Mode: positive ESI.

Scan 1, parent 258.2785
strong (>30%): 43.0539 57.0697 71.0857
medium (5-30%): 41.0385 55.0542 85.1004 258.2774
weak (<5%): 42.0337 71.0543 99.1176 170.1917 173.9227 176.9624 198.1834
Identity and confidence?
The ion is C16H36NO+. Eluted at 4.1 min.
Peak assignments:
258.2774 = precursor
85.1004 = C6H13+ (C10H23NO lost)
71.0857 = C5H11+ (C11H25NO lost)
57.0697 = C4H9+
55.0542 = C4H7+
43.0539 = C3H7+
41.0385 = C3H5+

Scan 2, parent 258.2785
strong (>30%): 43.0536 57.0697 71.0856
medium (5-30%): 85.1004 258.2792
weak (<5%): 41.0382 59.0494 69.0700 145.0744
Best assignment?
The ion is C16H36NO+. Eluted at 4.2 min.
Peak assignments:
258.2792 = precursor
85.1004 = C6H13+ (C10H23NO lost)
71.0856 = C5H11+ (C11H25NO lost)
57.0697 = C4H9+
43.0536 = C3H7+
41.0382 = C3H5+

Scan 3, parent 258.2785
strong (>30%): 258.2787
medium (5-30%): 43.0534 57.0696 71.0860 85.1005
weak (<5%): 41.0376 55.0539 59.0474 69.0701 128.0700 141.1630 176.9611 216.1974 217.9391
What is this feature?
The ion is C16H36NO+. Eluted at 4.2 min.
Peak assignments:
258.2787 = precursor
141.1630 = C10H21+ (C6H15NO lost)
85.1005 = C6H13+ (C10H23NO lost)
71.0860 = C5H11+ (C11H25NO lost)
69.0701 = C5H9+ (C11H27NO lost)
57.0696 = C4H9+
55.0539 = C4H7+
43.0534 = C3H7+
41.0376 = C3H5+

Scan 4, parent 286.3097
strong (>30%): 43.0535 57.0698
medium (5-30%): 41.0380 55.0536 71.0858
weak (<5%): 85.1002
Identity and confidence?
The ion is C18H40NO+. Eluted at 4.2 min.
Peak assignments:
71.0858 = C5H11+
57.0698 = C4H9+
55.0536 = C4H7+
43.0535 = C3H7+
41.0380 = C3H5+

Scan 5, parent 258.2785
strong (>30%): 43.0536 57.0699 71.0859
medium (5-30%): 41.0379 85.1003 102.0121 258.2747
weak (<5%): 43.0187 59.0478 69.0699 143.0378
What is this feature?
The ion is C16H36NO+. Eluted at 4.2 min.
Peak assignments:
85.1003 = C6H13+ (C10H23NO lost)
71.0859 = C5H11+ (C11H25NO lost)
57.0699 = C4H9+
43.0536 = C3H7+
43.0187 = C2H3O+
41.0379 = C3H5+

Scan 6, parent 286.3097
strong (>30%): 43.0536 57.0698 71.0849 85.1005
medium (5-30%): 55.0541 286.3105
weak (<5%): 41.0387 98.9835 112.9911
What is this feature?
The ion is C18H40NO+. Eluted at 4.2 min.
Peak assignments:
286.3105 = precursor
85.1005 = C6H13+
71.0849 = C5H11+
57.0698 = C4H9+
55.0541 = C4H7+
43.0536 = C3H7+
41.0387 = C3H5+

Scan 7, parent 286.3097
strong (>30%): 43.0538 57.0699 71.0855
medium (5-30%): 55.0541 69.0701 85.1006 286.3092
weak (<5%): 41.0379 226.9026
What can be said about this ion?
The ion is C18H40NO+. Eluted at 4.2 min.
Peak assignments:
286.3092 = precursor
85.1006 = C6H13+
71.0855 = C5H11+
69.0701 = C5H9+
57.0699 = C4H9+
55.0541 = C4H7+
43.0538 = C3H7+
41.0379 = C3H5+

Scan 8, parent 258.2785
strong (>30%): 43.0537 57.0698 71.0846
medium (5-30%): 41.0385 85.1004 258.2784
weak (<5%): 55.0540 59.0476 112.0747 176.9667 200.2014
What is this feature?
The ion is C16H36NO+. Eluted at 4.2 min.
Peak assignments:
258.2784 = precursor
85.1004 = C6H13+ (C10H23NO lost)
71.0846 = C5H11+ (C11H25NO lost)
57.0698 = C4H9+
43.0537 = C3H7+
41.0385 = C3H5+

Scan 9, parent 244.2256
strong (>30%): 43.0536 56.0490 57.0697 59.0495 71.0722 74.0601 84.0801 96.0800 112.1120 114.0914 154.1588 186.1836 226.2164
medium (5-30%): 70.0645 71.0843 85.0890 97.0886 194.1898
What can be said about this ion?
C14H30NO2+; most likely C14H29NO2 as [M+H]+. No structure assigned. Eluted at 4.2 min.
Peak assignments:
226.2164 = C14H28NO+ (H2O lost)
194.1898 = C13H24N+ (CH6O2 lost)
154.1588 = C10H20N+ (C4H10O2 lost)
114.0914 = C6H12NO+ (C8H18O lost)
112.1120 = C7H14N+ (C7H16O2 lost)
96.0800 = C6H10N+ (C8H20O2 lost)
84.0801 = C5H10N+ (C9H20O2 lost)
74.0601 = C3H8NO+ (C11H22O lost)
71.0843 = C5H11+ (C9H19NO2 lost)
70.0645 = C4H8N+ (C10H22O2 lost)
59.0495 = C3H7O+ (C11H23NO lost)
57.0697 = C4H9+ (C10H21NO2 lost)
56.0490 = C3H6N+ (C11H24O2 lost)
43.0536 = C3H7+

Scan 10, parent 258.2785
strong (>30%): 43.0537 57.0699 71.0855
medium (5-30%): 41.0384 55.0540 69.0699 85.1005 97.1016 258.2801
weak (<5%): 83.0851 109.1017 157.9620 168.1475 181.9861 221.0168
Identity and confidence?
The ion is C16H36NO+. Eluted at 4.2 min.
Peak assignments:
258.2801 = precursor
97.1016 = C7H13+ (C9H23NO lost)
85.1005 = C6H13+ (C10H23NO lost)
83.0851 = C6H11+ (C10H25NO lost)
71.0855 = C5H11+ (C11H25NO lost)
69.0699 = C5H9+ (C11H27NO lost)
57.0699 = C4H9+
55.0540 = C4H7+
43.0537 = C3H7+
41.0384 = C3H5+

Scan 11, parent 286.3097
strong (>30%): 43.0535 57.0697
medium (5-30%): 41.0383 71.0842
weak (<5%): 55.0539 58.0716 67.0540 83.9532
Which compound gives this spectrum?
The ion is C18H40NO+. Eluted at 4.2 min.
Peak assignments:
57.0697 = C4H9+
43.0535 = C3H7+
41.0383 = C3H5+

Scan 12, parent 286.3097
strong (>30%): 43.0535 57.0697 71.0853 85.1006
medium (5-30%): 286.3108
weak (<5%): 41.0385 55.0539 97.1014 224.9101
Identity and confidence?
The ion is C18H40NO+. Eluted at 4.2 min.
Peak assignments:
286.3108 = precursor
85.1006 = C6H13+
71.0853 = C5H11+
57.0697 = C4H9+
43.0535 = C3H7+
41.0385 = C3H5+

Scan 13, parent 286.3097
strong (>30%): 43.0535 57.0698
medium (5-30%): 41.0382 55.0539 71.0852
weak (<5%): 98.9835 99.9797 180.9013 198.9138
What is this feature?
The ion is C18H40NO+. Eluted at 4.2 min.
Peak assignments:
71.0852 = C5H11+
57.0698 = C4H9+
55.0539 = C4H7+
43.0535 = C3H7+
41.0382 = C3H5+

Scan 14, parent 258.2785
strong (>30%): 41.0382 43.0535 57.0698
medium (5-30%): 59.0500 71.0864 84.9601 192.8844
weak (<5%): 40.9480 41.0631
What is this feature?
The ion is C16H36NO+. Eluted at 4.2 min.
Peak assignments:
71.0864 = C5H11+ (C11H25NO lost)
59.0500 = C3H7O+ (C13H29N lost)
57.0698 = C4H9+
43.0535 = C3H7+
41.0382 = C3H5+

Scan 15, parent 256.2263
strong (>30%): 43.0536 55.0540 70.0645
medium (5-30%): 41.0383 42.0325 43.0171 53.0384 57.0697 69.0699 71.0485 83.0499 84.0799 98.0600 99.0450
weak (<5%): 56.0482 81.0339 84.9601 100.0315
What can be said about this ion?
C15H30NO2+; most likely C15H29NO2 as [M+H]+. No structure assigned. Eluted at 4.1 min.
Peak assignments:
99.0450 = C5H7O2+ (C10H23N lost)
98.0600 = C5H8NO+ (C10H22O lost)
84.0799 = C5H10N+ (C10H20O2 lost)
83.0499 = C5H7O+ (C10H23NO lost)
71.0485 = C4H7O+ (C11H23NO lost)
70.0645 = C4H8N+ (C11H22O2 lost)
69.0699 = C5H9+ (C10H21NO2 lost)
57.0697 = C4H9+ (C11H21NO2 lost)
55.0540 = C4H7+
53.0384 = C4H5+
43.0536 = C3H7+
43.0171 = C2H3O+
41.0383 = C3H5+

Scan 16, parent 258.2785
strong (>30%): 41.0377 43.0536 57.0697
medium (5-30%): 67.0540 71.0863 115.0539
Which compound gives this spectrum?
The ion is C16H36NO+. Eluted at 4.1 min.
Peak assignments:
71.0863 = C5H11+ (C11H25NO lost)
67.0540 = C5H7+ (C11H29NO lost)
57.0697 = C4H9+
43.0536 = C3H7+
41.0377 = C3H5+

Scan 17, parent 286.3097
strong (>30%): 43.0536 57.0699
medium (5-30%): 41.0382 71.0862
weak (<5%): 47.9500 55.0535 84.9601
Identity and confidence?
The ion is C18H40NO+. Eluted at 4.2 min.
Peak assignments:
71.0862 = C5H11+
57.0699 = C4H9+
43.0536 = C3H7+
41.0382 = C3H5+

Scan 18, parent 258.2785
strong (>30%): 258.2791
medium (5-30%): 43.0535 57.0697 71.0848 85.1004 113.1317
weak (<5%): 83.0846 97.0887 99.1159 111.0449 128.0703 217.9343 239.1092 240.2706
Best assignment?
The ion is C16H36NO+. Eluted at 4.2 min.
Peak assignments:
258.2791 = precursor
113.1317 = C8H17+ (C8H19NO lost)
99.1159 = C7H15+ (C9H21NO lost)
85.1004 = C6H13+ (C10H23NO lost)
83.0846 = C6H11+ (C10H25NO lost)
71.0848 = C5H11+ (C11H25NO lost)
57.0697 = C4H9+
43.0535 = C3H7+

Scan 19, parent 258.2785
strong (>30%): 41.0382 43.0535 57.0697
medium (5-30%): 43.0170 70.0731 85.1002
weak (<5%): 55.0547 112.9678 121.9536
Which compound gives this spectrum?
The ion is C16H36NO+. Eluted at 4.2 min.
Peak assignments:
85.1002 = C6H13+ (C10H23NO lost)
57.0697 = C4H9+
55.0547 = C4H7+
43.0535 = C3H7+
43.0170 = C2H3O+
41.0382 = C3H5+

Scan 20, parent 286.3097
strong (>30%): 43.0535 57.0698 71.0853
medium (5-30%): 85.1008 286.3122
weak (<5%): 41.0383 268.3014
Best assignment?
The ion is C18H40NO+. Eluted at 4.2 min.
Peak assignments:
286.3122 = precursor
85.1008 = C6H13+
71.0853 = C5H11+
57.0698 = C4H9+
43.0535 = C3H7+
41.0383 = C3H5+

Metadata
Organism: Phaeobacter piscinae
Acquired on: 6540 Q-TOF LC/MS
Strain: S26
Time: 17 h
Genome: PRJNA266107
Dataset: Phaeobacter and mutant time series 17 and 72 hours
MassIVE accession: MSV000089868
